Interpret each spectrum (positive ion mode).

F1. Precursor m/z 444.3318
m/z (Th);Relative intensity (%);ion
60.0812;15.4;C3H10N+
81.0700;4.1;C6H9+
85.0285;100.0;C4H5O2+
95.0858;4.1;C7H11+
109.1016;4.6;C8H13+
287.2227;17.6;C16H31O4+
353.2339;4.4;
444.3332;27.3;precursor
Interpretation: Level 3: CAR 17:1;O2 | C24H45NO6 | [M+H]+. Eluted at 329 s.

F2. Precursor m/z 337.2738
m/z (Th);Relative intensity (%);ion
55.0548;28.1;C4H7+
57.0340;34.4;C3H5O+
57.0704;8.0;C4H9+
67.0547;72.1;C5H7+
69.0703;57.1;C5H9+
79.0545;22.5;C6H7+
81.0702;100.0;C6H9+
83.0857;36.4;C6H11+
91.0542;12.4;C7H7+
93.0702;30.9;C7H9+
95.0856;91.7;C7H11+
96.0892;5.2;
97.0651;6.3;C6H9O+
97.1012;24.6;C7H13+
105.0696;5.0;C8H9+
107.0859;18.8;C8H11+
109.1013;51.1;C8H13+
111.1169;4.1;C8H15+
119.0855;13.8;C9H11+
121.1016;21.1;C9H13+
123.1170;16.5;C9H15+
133.1012;6.2;C10H13+
135.1176;5.5;C10H15+
147.1172;8.2;C11H15+
161.1323;5.6;C12H17+
163.1485;5.5;C12H19+
209.1329;37.2;
227.1432;15.4;
245.2260;6.3;C18H29+
263.2370;17.2;C18H31O+
319.2422;16.7;
337.2764;92.1;precursor
Interpretation: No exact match. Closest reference: MG 18:1 ([M+H-H2O]+ 339.2894), shifted by -2.0157 (-H2). 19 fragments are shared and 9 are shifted. Ion formula C21H37O3+. The link is tentative. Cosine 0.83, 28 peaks. Eluted at 344 s.

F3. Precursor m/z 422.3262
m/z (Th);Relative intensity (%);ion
60.0813;13.2;C3H10N+
67.0546;15.7;C5H7+
81.0701;24.3;C6H9+
85.0286;100.0;C4H5O2+
95.0855;21.0;C7H11+
109.1013;12.9;C8H13+
123.1168;6.5;C9H15+
144.1022;6.2;C7H14NO2+
422.3267;45.1;precursor
Interpretation: Ion formula C25H44NO4+; adduct and structure open. Eluted at 356 s.

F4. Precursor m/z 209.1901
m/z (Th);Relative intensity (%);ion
55.0548;36.1;C4H7+
67.0548;45.8;C5H7+
69.0703;68.6;C5H9+
79.0544;8.4;C6H7+
80.1003;6.2;
81.0701;52.0;C6H9+
83.0856;45.6;C6H11+
85.1015;8.6;C6H13+
93.0700;33.2;C7H9+
95.0858;62.6;C7H11+
97.0650;14.9;C6H9O+
97.1013;31.1;C7H13+
99.0807;6.0;C6H11O+
102.1319;7.0;
107.0857;26.9;C8H11+
109.1014;73.4;C8H13+
111.0607;7.1;
111.0806;13.6;C7H11O+
111.1169;15.7;C8H15+
113.0962;8.7;C7H13O+
117.9597;15.4;
121.1015;73.4;C9H13+
123.1169;10.6;C9H15+
125.0963;6.7;C8H13O+
135.1172;60.9;C10H15+
149.1322;10.9;C11H17+
191.1794;58.1;C14H23+
203.9385;9.0;
209.1901;100.0;precursor
Interpretation: Ion formula C14H25O+; adduct and structure open. Class: Fatty Acyls. Eluted at 377 s.

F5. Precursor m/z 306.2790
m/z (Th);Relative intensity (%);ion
67.0547;9.8;C5H7+
69.0701;7.2;C5H9+
81.0702;9.7;C6H9+
90.9767;14.0;
95.0856;25.8;C7H11+
220.9812;7.4;
306.2785;100.0;precursor
Interpretation: Ion formula C20H36NO+; adduct and structure open. Eluted at 412 s.

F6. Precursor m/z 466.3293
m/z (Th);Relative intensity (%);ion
84.0811;12.1;C5H10N+
95.0854;4.6;C7H11+
126.0222;5.1;
155.0102;7.1;C3H8O5P+
294.3155;100.0;C20H40N+
295.3184;4.9;
312.3250;39.0;
313.3306;4.1;
448.3186;17.3;C23H47NO5P+
466.3285;13.2;precursor
Interpretation: Likely formula C23H48NO6P ([M+H]+, ion C23H49NO6P+). Eluted at 416 s.
Structure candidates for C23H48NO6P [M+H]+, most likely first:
- CCCCCCCCC=CCCCCCCCCNCCOP(=O)(O)OCC(O)CO (in silico) 0.15
- something else 0.85

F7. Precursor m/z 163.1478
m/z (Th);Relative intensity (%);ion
55.0547;8.6;C4H7+
67.0546;20.8;C5H7+
69.0703;10.6;C5H9+
72.9372;12.6;
79.0545;48.4;C6H7+
81.0701;54.3;C6H9+
83.0857;13.5;C6H11+
91.0544;8.7;C7H7+
93.0700;76.5;C7H9+
95.0857;43.0;C7H11+
105.0337;7.4;
105.0701;6.6;C8H9+
106.0731;4.9;
107.0856;84.9;C8H11+
113.9638;34.8;
119.0856;5.6;C9H11+
121.0649;43.3;
121.1012;87.1;C9H13+
131.9744;14.7;
134.1048;5.6;
135.1170;12.8;C10H15+
140.9845;21.5;
163.1484;100.0;precursor
Interpretation: Ion formula C12H19+; adduct and structure open. Eluted at 431 s.

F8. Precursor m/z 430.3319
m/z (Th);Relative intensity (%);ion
90.9766;16.5;
95.0856;4.5;C7H11+
113.0001;13.1;
120.0809;100.0;C8H10N+
166.0865;65.9;C9H12NO2+
169.0264;26.8;
Interpretation: Likely formula C27H43NO3 ([M+H]+, ion C27H44NO3+). Eluted at 488 s.

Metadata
Species: Mus musculus
Acquired on: Q Exactive
Preparation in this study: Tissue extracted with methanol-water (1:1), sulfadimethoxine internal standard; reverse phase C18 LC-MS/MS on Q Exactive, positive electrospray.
Extract: methanol-water (1:1)
Material: jejunum
Method: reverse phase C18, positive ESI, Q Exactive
Title: ABX 3D Mouse Plates 1-16
Repository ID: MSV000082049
